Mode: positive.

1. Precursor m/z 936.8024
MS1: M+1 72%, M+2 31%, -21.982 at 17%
{67.0550/48 = C5H7+, 69.0706/33 = C5H9+, 81.0705/83 = C6H9+, 83.0862/48 = C6H11+, 91.0546/35 = C7H7+, 95.0860/100 = C7H11+, 97.1015/40 = C7H13+, 109.1017/58 = C8H13+, 121.1018/29 = C9H13+, 215.1370/50, 215.1581/38, 589.5193/42 = C38H69O4+, 591.5339/67, 649.5168/29}
Interpretation: Lipid: TG 57:7 (C60H102O6, [M+NH4]+). Only the total of carbons and double bonds is known. Elutes at 14.7 min.

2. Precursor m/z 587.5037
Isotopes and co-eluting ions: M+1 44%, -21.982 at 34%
{57.0706/38 = C4H9+, 67.0550/51 = C5H7+, 69.0706/40 = C5H9+, 71.0862/32 = C5H11+, 81.0705/83 = C6H9+, 83.0862/40 = C6H11+, 93.0705/36 = C7H9+, 95.0861/92 = C7H11+, 97.1017/35 = C7H13+, 107.0860/28 = C8H11+, 109.1016/55 = C8H13+, 121.1015/38 = C9H13+, 135.1171/31 = C10H15+, 587.5035/100 = precursor}
Interpretation: The ion is C38H67O4+. Likely class: Glycerolipids. (p = 0.97). Elutes at 14.7 min.

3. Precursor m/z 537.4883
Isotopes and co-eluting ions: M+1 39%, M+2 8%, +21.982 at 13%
{57.0706/97 = C4H9+, 67.0549/24 = C5H7+, 69.0706/35 = C5H9+, 71.0863/83 = C5H11+, 81.0705/55 = C6H9+, 83.0862/40 = C6H11+, 85.1018/50 = C6H13+, 95.0861/72 = C7H11+, 97.1016/26 = C7H13+, 109.1016/44 = C8H13+, 111.1172/17 = C8H15+, 123.1172/26 = C9H15+, 137.1329/13 = C10H17+, 537.4879/100 = precursor}
Interpretation: The ion is C34H65O4+. Likely class: Glycerolipids. (p = 1.00). Elutes at 14.7 min.

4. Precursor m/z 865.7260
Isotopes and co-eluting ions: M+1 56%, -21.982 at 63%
{67.0549/3 = C5H7+, 71.0862/3 = C5H11+, 81.0706/5 = C6H9+, 83.0862/3 = C6H11+, 95.0862/6 = C7H11+, 109.1016/4 = C8H13+, 565.5213/3, 583.4688/3, 585.4853/4 = C36H66NaO4+, 587.5032/7, 595.4680/5, 609.4855/6 = C38H66NaO4+, 623.5037/3 = C39H68NaO4+, 865.7268/100 = precursor}
Interpretation: Tentative composition C54H98NaO6+. Elutes at 14.7 min.

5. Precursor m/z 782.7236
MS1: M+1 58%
{57.0706/57 = C4H9+, 69.0704/16 = C5H9+, 71.0863/50 = C5H11+, 81.0703/28 = C6H9+, 83.0860/19 = C6H11+, 85.1016/37 = C6H13+, 95.0862/48 = C7H11+, 109.1016/29 = C8H13+, 123.1172/18 = C9H15+, 184.0742/36, 509.4582/100 = C32H61O4+, 523.4711/57, 537.4879/53 = C34H65O4+, 551.5012/16}
Interpretation: Level 3: TG 45:0 | C48H92O6 | [M+NH4]+. Sum composition; the individual chains are not resolved. Elutes at 14.7 min.

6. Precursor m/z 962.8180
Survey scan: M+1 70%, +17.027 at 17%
{67.0550/39 = C5H7+, 69.0706/30 = C5H9+, 79.0548/29 = C6H7+, 81.0706/71 = C6H9+, 83.0862/30 = C6H11+, 91.0549/29 = C7H7+, 93.0704/30 = C7H9+, 95.0862/76 = C7H11+, 97.1016/27 = C7H13+, 109.1017/34 = C8H13+, 119.0860/26 = C9H11+, 121.1018/35 = C9H13+, 131.0860/25 = C10H11+, 617.5513/100 = C40H73O4+}
Interpretation: Likely formula C62H104O6 ([M+NH4]+, ion C62H108NO6+). Likely class: Glycerolipids. (p = 0.97). Elutes at 14.7 min.

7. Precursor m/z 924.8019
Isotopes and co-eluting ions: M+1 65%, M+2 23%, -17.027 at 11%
{67.0547/54 = C5H7+, 69.0707/56 = C5H9+, 81.0704/89 = C6H9+, 83.0861/56 = C6H11+, 95.0861/100 = C7H11+, 97.1017/49 = C7H13+, 109.1018/63 = C8H13+, 121.1016/53 = C9H13+, 133.1015/46 = C10H13+, 135.1171/48 = C10H15+, 339.2888/55, 577.5197/48 = C37H69O4+, 603.5374/87 = C39H71O4+, 625.5252/60}
Interpretation: [M+NH4]+ of TG 56:6, C59H102O6 (rule-based lipid annotation). Elutes at 14.8 min.

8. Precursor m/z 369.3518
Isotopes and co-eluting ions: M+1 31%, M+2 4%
{69.0706/7 = C5H9+, 81.0705/12 = C6H9+, 83.0863/8 = C6H11+, 95.0861/17 = C7H11+, 109.1016/17 = C8H13+, 123.1172/7 = C9H15+, 133.1014/7 = C10H13+, 135.1170/14 = C10H15+, 147.1171/31 = C11H15+, 149.1329/10 = C11H17+, 161.1326/21 = C12H17+, 175.1484/10 = C13H19+, 215.1793/8 = C16H23+, 369.3522/100 = precursor}
Interpretation: The ion is C27H45+. Likely class: Steroids and steroid derivatives. (p = 1.00). Elutes at 14.8 min.

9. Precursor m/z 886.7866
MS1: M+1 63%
{67.0551/47 = C5H7+, 69.0705/44 = C5H9+, 71.0862/38 = C5H11+, 81.0706/100 = C6H9+, 83.0863/44 = C6H11+, 93.0705/40 = C7H9+, 95.0861/92 = C7H11+, 97.1018/35 = C7H13+, 109.1016/71 = C8H13+, 121.1014/51 = C9H13+, 587.5042/89 = C38H67O4+, 589.5172/39, 591.5321/99, 599.5062/85 = C39H67O4+}
Interpretation: [M+NH4]+ of TG 53:4, C56H100O6 (rule-based lipid annotation). Elutes at 14.8 min.

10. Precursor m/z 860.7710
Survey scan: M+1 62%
{67.0549/53 = C5H7+, 69.0706/36 = C5H9+, 71.0860/60 = C5H11+, 81.0704/83 = C6H9+, 83.0862/41 = C6H11+, 85.1018/38 = C6H13+, 95.0861/100 = C7H11+, 97.1017/50 = C7H13+, 109.1018/48 = C8H13+, 121.1016/41 = C9H13+, 561.4915/68 = C36H65O4+, 565.5205/83 = C36H69O4+, 573.4877/58 = C37H65O4+, 587.5026/71}
Interpretation: Lipid: TG 51:3 (C54H98O6, [M+NH4]+). Elutes at 14.8 min.

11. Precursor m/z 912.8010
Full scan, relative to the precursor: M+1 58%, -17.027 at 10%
{67.0549/58 = C5H7+, 69.0706/52 = C5H9+, 81.0705/97 = C6H9+, 83.0861/53 = C6H11+, 93.0705/36 = C7H9+, 95.0860/100 = C7H11+, 97.1016/50 = C7H13+, 109.1017/57 = C8H13+, 121.1015/42 = C9H13+, 135.1171/37 = C10H15+, 599.5011/48, 613.5177/76, 615.5283/35, 617.5494/60}
Interpretation: [M+NH4]+ of TG 55:5, C58H102O6 (rule-based lipid annotation). Elutes at 14.8 min.

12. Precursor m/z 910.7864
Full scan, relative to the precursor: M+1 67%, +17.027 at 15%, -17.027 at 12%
{67.0550/29 = C5H7+, 69.0704/21 = C5H9+, 71.0862/41 = C5H11+, 81.0705/50 = C6H9+, 83.0863/35 = C6H11+, 85.1019/26 = C6H13+, 95.0862/57 = C7H11+, 97.1018/21 = C7H13+, 109.1015/40 = C8H13+, 215.0726/25, 215.0927/40 = C10H15O5+, 215.1130/23, 565.5202/100 = C36H69O4+, 623.5034/23 = C41H67O4+}
Interpretation: Tentative composition C58H104NO6+. Elutes at 14.8 min.

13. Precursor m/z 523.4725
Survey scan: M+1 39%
{57.0706/89 = C4H9+, 67.0549/19 = C5H7+, 69.0706/31 = C5H9+, 71.0862/78 = C5H11+, 81.0705/42 = C6H9+, 83.0861/38 = C6H11+, 85.1018/48 = C6H13+, 95.0860/74 = C7H11+, 97.1018/26 = C7H13+, 109.1017/47 = C8H13+, 111.1171/15 = C8H15+, 123.1171/25 = C9H15+, 137.1326/13 = C10H17+, 523.4728/100 = precursor}
Interpretation: The ion is C33H63O4+. Likely class: Glycerolipids. (p = 1.00). Elutes at 14.8 min.

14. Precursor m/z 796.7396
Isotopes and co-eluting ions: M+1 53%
{57.0707/60 = C4H9+, 69.0705/19 = C5H9+, 71.0862/47 = C5H11+, 81.0705/40 = C6H9+, 83.0861/27 = C6H11+, 85.1021/34 = C6H13+, 95.0861/54 = C7H11+, 97.1017/24 = C7H13+, 109.1017/41 = C8H13+, 123.1173/21 = C9H15+, 509.4571/21 = C32H61O4+, 523.4733/100 = C33H63O4+, 537.4869/62, 551.5041/48 = C35H67O4+}
Interpretation: [M+NH4]+ of TG 46:0, C49H94O6 (rule-based lipid annotation). Only the total of carbons and double bonds is known. Elutes at 14.8 min.

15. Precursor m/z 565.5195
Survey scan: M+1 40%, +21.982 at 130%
{57.0706/90 = C4H9+, 67.0549/22 = C5H7+, 69.0706/22 = C5H9+, 71.0862/74 = C5H11+, 81.0705/41 = C6H9+, 83.0861/34 = C6H11+, 85.1018/50 = C6H13+, 95.0860/63 = C7H11+, 97.1016/27 = C7H13+, 109.1016/36 = C8H13+, 123.1172/22 = C9H15+, 215.2046/23, 239.2383/12 = C16H31O+, 565.5192/100 = precursor}
Interpretation: The ion is C36H69O4+. Likely class: Glycerolipids. (p = 0.93). Elutes at 14.8 min.

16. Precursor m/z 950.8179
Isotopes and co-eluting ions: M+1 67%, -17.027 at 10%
{67.0551/60 = C5H7+, 69.0707/48 = C5H9+, 81.0707/83 = C6H9+, 83.0861/43 = C6H11+, 91.0549/39 = C7H7+, 93.0706/44 = C7H9+, 95.0862/100 = C7H11+, 97.1019/43 = C7H13+, 107.0859/38 = C8H11+, 109.1019/54 = C8H13+, 119.0858/39 = C9H11+, 121.1017/67 = C9H13+, 603.5354/81 = C39H71O4+, 651.5367/45 = C43H71O4+}
Interpretation: triacylglycerol; TG 58:7; C61H104O6; [M+NH4]+. Elutes at 14.9 min.

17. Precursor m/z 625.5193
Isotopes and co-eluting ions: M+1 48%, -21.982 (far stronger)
{57.0707/74 = C4H9+, 67.0550/62 = C5H7+, 71.0862/62 = C5H11+, 79.0550/36 = C6H7+, 81.0706/86 = C6H9+, 85.1019/40 = C6H13+, 91.0550/45 = C7H7+, 93.0705/46 = C7H9+, 95.0861/100 = C7H11+, 105.0703/39 = C8H9+, 109.1016/40 = C8H13+, 131.0860/36 = C10H11+, 341.3055/53 = C21H41O3+, 625.5198/72 = precursor}
Interpretation: The ion is C41H69O4+. Likely class: Glycerolipids. (p = 0.99). Elutes at 14.9 min.

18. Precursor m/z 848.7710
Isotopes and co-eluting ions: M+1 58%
{67.0551/14 = C5H7+, 69.0707/14 = C5H9+, 71.0863/28 = C5H11+, 81.0704/28 = C6H9+, 83.0862/18 = C6H11+, 85.1020/18 = C6H13+, 95.0860/34 = C7H11+, 97.1019/13 = C7H13+, 109.1018/23 = C8H13+, 123.1175/16 = C9H15+, 549.4917/21 = C35H65O4+, 551.5047/47 = C35H67O4+, 575.5040/100 = C37H67O4+, 577.5167/14}
Interpretation: Lipid: TG 50:2 (C53H98O6, [M+NH4]+). Sum composition; the individual chains are not resolved. Elutes at 14.9 min.

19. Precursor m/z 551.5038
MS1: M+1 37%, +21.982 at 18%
{55.0550/11 = C4H7+, 57.0707/100 = C4H9+, 67.0550/20 = C5H7+, 69.0706/26 = C5H9+, 71.0863/85 = C5H11+, 81.0706/44 = C6H9+, 83.0862/39 = C6H11+, 85.1019/60 = C6H13+, 95.0861/63 = C7H11+, 97.1018/18 = C7H13+, 109.1017/39 = C8H13+, 123.1173/22 = C9H15+, 239.2371/25 = C16H31O+, 551.5049/70 = precursor}
Interpretation: The ion is C35H67O4+. Likely class: Glycerolipids. (p = 1.00). Elutes at 14.9 min.

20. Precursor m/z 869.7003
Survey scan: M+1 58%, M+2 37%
{60.9330/53, 69.0706/51 = C5H9+, 71.0861/53 = C5H11+, 81.0705/68 = C6H9+, 83.0861/82 = C6H11+, 85.1018/52 = C6H13+, 95.0859/100 = C7H11+, 97.1014/56 = C7H13+, 109.1015/80 = C8H13+, 121.1012/48 = C9H13+, 261.2216/61 = C18H29O+, 269.2260/49, 287.2372/58 = C20H31O+, 565.5170/67}
Interpretation: Tentative composition C53H98KO6+. Elutes at 14.9 min.

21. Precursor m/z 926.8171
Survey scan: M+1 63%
{67.0548/69 = C5H7+, 69.0705/51 = C5H9+, 81.0705/97 = C6H9+, 83.0862/58 = C6H11+, 93.0704/43 = C7H9+, 95.0861/100 = C7H11+, 107.0860/38 = C8H11+, 109.1018/56 = C8H13+, 121.1014/43 = C9H13+, 599.5055/74 = C39H67O4+, 603.5346/37 = C39H71O4+, 627.5355/91 = C41H71O4+, 629.5489/53, 631.5681/60 = C41H75O4+}
Interpretation: Lipid: TG 56:5 (C59H104O6, [M+NH4]+). Elutes at 15.0 min.

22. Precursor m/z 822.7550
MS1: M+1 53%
{57.0706/35 = C4H9+, 67.0550/13 = C5H7+, 69.0707/14 = C5H9+, 71.0862/35 = C5H11+, 81.0707/25 = C6H9+, 83.0862/21 = C6H11+, 85.1019/20 = C6H13+, 95.0860/34 = C7H11+, 97.1019/17 = C7H13+, 109.1016/26 = C8H13+, 523.4711/26, 549.4887/100 = C35H65O4+, 551.5040/49 = C35H67O4+, 577.5185/20}
Interpretation: Lipid: TG 48:1 (C51H96O6, [M+NH4]+). Sum composition; the individual chains are not resolved. Elutes at 15.0 min.

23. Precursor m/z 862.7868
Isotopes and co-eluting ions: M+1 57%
{67.0551/15 = C5H7+, 69.0705/21 = C5H9+, 81.0706/29 = C6H9+, 83.0862/25 = C6H11+, 95.0861/33 = C7H11+, 97.1018/14 = C7H13+, 109.1019/22 = C8H13+, 215.0739/14, 215.0936/17, 563.5046/100 = C36H67O4+, 575.5004/19, 589.5212/14 = C38H69O4+, 591.5390/16 = C38H71O4+, 603.5347/28 = C39H71O4+}
Interpretation: [M+NH4]+ of TG 51:2, C54H100O6 (rule-based lipid annotation). Elutes at 15.0 min.

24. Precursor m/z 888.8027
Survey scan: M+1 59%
{67.0550/26 = C5H7+, 69.0705/21 = C5H9+, 71.0861/15 = C5H11+, 81.0706/41 = C6H9+, 83.0861/31 = C6H11+, 95.0862/54 = C7H11+, 97.1018/28 = C7H13+, 109.1014/32 = C8H13+, 123.1169/18 = C9H15+, 135.1169/13 = C10H15+, 589.5200/100 = C38H69O4+, 591.5370/56 = C38H71O4+, 601.5194/61 = C39H69O4+, 603.5352/11 = C39H71O4+}
Interpretation: Lipid: TG 53:3 (C56H102O6, [M+NH4]+). Elutes at 15.0 min.

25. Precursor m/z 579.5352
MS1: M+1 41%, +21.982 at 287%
{57.0706/97 = C4H9+, 67.0550/20 = C5H7+, 69.0706/22 = C5H9+, 71.0862/84 = C5H11+, 81.0706/36 = C6H9+, 83.0861/37 = C6H11+, 85.1018/62 = C6H13+, 95.0861/71 = C7H11+, 97.1018/30 = C7H13+, 109.1016/40 = C8H13+, 123.1171/21 = C9H15+, 215.1681/13, 239.2371/13 = C16H31O+, 579.5348/100 = precursor}
Interpretation: The ion is C37H71O4+. Likely class: Glycerolipids. (p = 1.00). Elutes at 15.0 min.

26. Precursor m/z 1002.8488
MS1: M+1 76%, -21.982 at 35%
{79.0549/30 = C6H7+, 81.0705/67 = C6H9+, 83.0861/28 = C6H11+, 91.0547/29 = C7H7+, 93.0706/33 = C7H9+, 95.0861/62 = C7H11+, 97.1020/25 = C7H13+, 105.0701/24 = C8H9+, 109.1016/43 = C8H13+, 121.1014/33 = C9H13+, 131.0859/23 = C10H11+, 647.5023/27, 657.5825/100 = C43H77O4+, 705.5753/24}
Interpretation: Likely formula C65H108O6 ([M+NH4]+, ion C65H112NO6+). Likely class: Glycerolipids. (p = 0.97). Elutes at 15.0 min.

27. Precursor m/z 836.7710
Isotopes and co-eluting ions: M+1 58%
{67.0549/22 = C5H7+, 69.0706/24 = C5H9+, 71.0863/44 = C5H11+, 81.0706/40 = C6H9+, 83.0861/34 = C6H11+, 85.1019/30 = C6H13+, 95.0861/63 = C7H11+, 97.1017/28 = C7H13+, 109.1017/33 = C8H13+, 215.2146/22, 537.4888/79 = C34H65O4+, 549.4842/22, 563.5044/100 = C36H67O4+, 577.5192/60 = C37H69O4+}
Interpretation: Level 3: TG 49:1 | C52H98O6 | [M+NH4]+. Elutes at 15.0 min.

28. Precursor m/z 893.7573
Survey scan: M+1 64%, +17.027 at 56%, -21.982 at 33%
{67.0549/3 = C5H7+, 69.0706/4 = C5H9+, 74.0607/12, 81.0705/8 = C6H9+, 83.0863/4 = C6H11+, 95.0858/7 = C7H11+, 97.1018/3 = C7H13+, 109.1017/4 = C8H13+, 589.5211/8, 591.5352/3, 611.5024/13 = C38H68NaO4+, 613.5167/6 = C38H70NaO4+, 623.5003/7, 893.7574/100 = precursor}
Interpretation: Tentative composition C56H102NaO6+. Elutes at 15.0 min.

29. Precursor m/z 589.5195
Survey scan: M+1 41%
{55.0550/22 = C4H7+, 57.0706/35 = C4H9+, 67.0549/48 = C5H7+, 69.0705/45 = C5H9+, 71.0862/30 = C5H11+, 81.0705/73 = C6H9+, 83.0861/55 = C6H11+, 95.0860/87 = C7H11+, 97.1017/38 = C7H13+, 109.1016/44 = C8H13+, 121.1016/33 = C9H13+, 123.1170/24 = C9H15+, 135.1168/25 = C10H15+, 589.5195/100 = precursor}
Interpretation: The ion is C38H69O4+. Likely class: Glycerolipids. (p = 0.99). Elutes at 15.1 min.

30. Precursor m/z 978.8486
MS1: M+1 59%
{69.0705/39 = C5H9+, 79.0548/28 = C6H7+, 81.0705/100 = C6H9+, 83.0859/36 = C6H11+, 91.0545/30 = C7H7+, 93.0704/45 = C7H9+, 95.0861/84 = C7H11+, 97.1014/36 = C7H13+, 107.0859/30 = C8H11+, 109.1017/61 = C8H13+, 121.1016/60 = C9H13+, 135.1171/41 = C10H15+, 603.5377/70 = C39H71O4+, 679.5690/59 = C45H75O4+}
Interpretation: The ion is C63H112NO6+. Likely class: Glycerolipids. (p = 1.00). Elutes at 15.1 min.

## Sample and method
Organism or sample type: Danio rerio
Mass spectrometer: Thermo Q Exactive HF-X Orbitrap
This injection: time: 4 weeks; method: reversed phase C18, positive/negative switching, lipidomics; genotype: wild type; material: muscle; chromatography: Reversed phase; ACQUITY UPLC BEH C18 (100 x 2.1mm,1.7um)
Data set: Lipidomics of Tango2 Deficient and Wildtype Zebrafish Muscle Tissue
